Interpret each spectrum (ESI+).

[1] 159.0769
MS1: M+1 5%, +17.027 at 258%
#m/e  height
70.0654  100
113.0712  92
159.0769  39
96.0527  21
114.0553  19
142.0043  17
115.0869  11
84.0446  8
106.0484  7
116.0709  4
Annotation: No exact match. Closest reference: Citrulline, NC(=O)NCCCC(N)C(=O)O ([M+H]+ 176.1030), shifted by -17.0265 (-H3N). That gives C6H11N2O3+. Reads as ammonia lost, in the source or from an ammonium adduct. The link is tentative. Elutes at 8.9 min. CE 30.
Annotated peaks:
m/z 159.0769 precursor
m/z 116.0709 C5H10NO2+ loss of HNCO
m/z 115.0869 C5H11N2O+ loss of CO2
m/z 114.0553 C5H8NO2+ loss of CH3NO
m/z 113.0712 C5H9N2O+ loss of CH2O2
m/z 70.0654 C4H8N+ loss of C2H3NO3

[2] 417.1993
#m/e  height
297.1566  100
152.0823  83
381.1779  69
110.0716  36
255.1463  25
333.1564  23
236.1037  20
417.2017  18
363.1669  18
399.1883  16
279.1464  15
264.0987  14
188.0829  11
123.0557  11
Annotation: C17H29N4O8+; most likely C17H28N4O8 as [M+H]+. No structure assigned. Likely class: Carboxylic acids and derivatives. Elutes at 9.0 min. CE 30.
Chance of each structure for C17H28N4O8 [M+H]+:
CC(C)C(NC(=O)C(Cc1c[nH]cn1)NCC1(O)OC(CO)C(O)C1O)C(=O)O (in silico), p=0.12
not listed, p=0.88
Annotated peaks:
m/z 417.2017 precursor
m/z 399.1883 C17H27N4O7+ loss of H2O
m/z 381.1779 C17H25N4O6+ loss of 2 H2O
m/z 363.1669 C17H23N4O5+ loss of 3 H2O
m/z 333.1564 C16H21N4O4+ loss of CH8O4
m/z 297.1566 C13H21N4O4+
m/z 279.1464 C13H19N4O3+
m/z 255.1463 C11H19N4O3+
m/z 236.1037 C11H14N3O3+
m/z 188.0829 C10H10N3O+
m/z 152.0823 C7H10N3O+
m/z 123.0557 C6H7N2O+
m/z 110.0716 C5H8N3+

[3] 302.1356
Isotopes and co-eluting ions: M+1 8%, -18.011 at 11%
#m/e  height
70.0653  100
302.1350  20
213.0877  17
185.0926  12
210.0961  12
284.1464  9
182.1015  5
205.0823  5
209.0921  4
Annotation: C12H20N3O6+; most likely C12H19N3O6 as [M+H]+. No structure assigned. Elutes at 9.0 min. CE 30.
Annotated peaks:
m/z 302.1350 precursor
m/z 213.0877 C9H13N2O4+ loss of C3H7NO2
m/z 209.0921 C10H13N2O3+ loss of C2H7NO3
m/z 205.0823 C7H13N2O5+ loss of C5H7NO
m/z 185.0926 C8H13N2O3+
m/z 70.0653 C4H8N+

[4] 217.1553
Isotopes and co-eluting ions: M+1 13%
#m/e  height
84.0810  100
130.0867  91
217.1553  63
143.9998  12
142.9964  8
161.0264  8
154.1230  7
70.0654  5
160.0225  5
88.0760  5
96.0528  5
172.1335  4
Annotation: C10H21N2O3+; most likely C10H20N2O3 as [M+H]+. No structure assigned. Likely class: Carboxylic acids and derivatives. Elutes at 9.0 min. CE 30.
Chance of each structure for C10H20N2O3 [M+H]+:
2-amino-6-morpholin-4-ylhexanoic acid, NC(CCCCN1CCOCC1)C(=O)O, p=0.06
NC(CCCCNCCCC=O)C(=O)O (in silico), p=0.04
not listed, p=0.90
Annotated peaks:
m/z 217.1553 precursor
m/z 172.1335 C9H18NO2+ loss of CH3NO
m/z 154.1230 C9H16NO+ loss of CH5NO2
m/z 130.0867 C6H12NO2+ loss of C4H9NO
m/z 88.0760 C4H10NO+
m/z 84.0810 C5H10N+
m/z 70.0654 C4H8N+

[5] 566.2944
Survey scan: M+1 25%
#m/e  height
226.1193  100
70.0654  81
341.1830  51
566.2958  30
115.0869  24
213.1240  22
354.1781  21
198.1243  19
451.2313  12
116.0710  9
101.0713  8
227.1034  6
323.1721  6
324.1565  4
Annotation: C25H40N7O8+; most likely C25H39N7O8 as [M+H]+. No structure assigned. Likely class: Polypeptides. Elutes at 9.0 min. CE 30.
Annotated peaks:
m/z 566.2958 precursor
m/z 451.2313 C20H31N6O6+
m/z 354.1781 C15H24N5O5+
m/z 341.1830 C15H25N4O5+
m/z 324.1565 C15H22N3O5+
m/z 323.1721 C15H23N4O4+
m/z 227.1034 C10H15N2O4+
m/z 226.1193 C10H16N3O3+
m/z 213.1240 C10H17N2O3+
m/z 198.1243 C9H16N3O2+
m/z 116.0710 C5H10NO2+
m/z 115.0869 C5H11N2O+
m/z 101.0713 C4H9N2O+
m/z 70.0654 C4H8N+

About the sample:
Organism or sample type: Homo sapiens
Mass spectrometer: Thermo Q Exactive Plus Orbitrap
Time: time point 11
Material: jejunum lumen supernatant
Method: HILIC, positive mode
Run details: factor: Time point 11
Dataset: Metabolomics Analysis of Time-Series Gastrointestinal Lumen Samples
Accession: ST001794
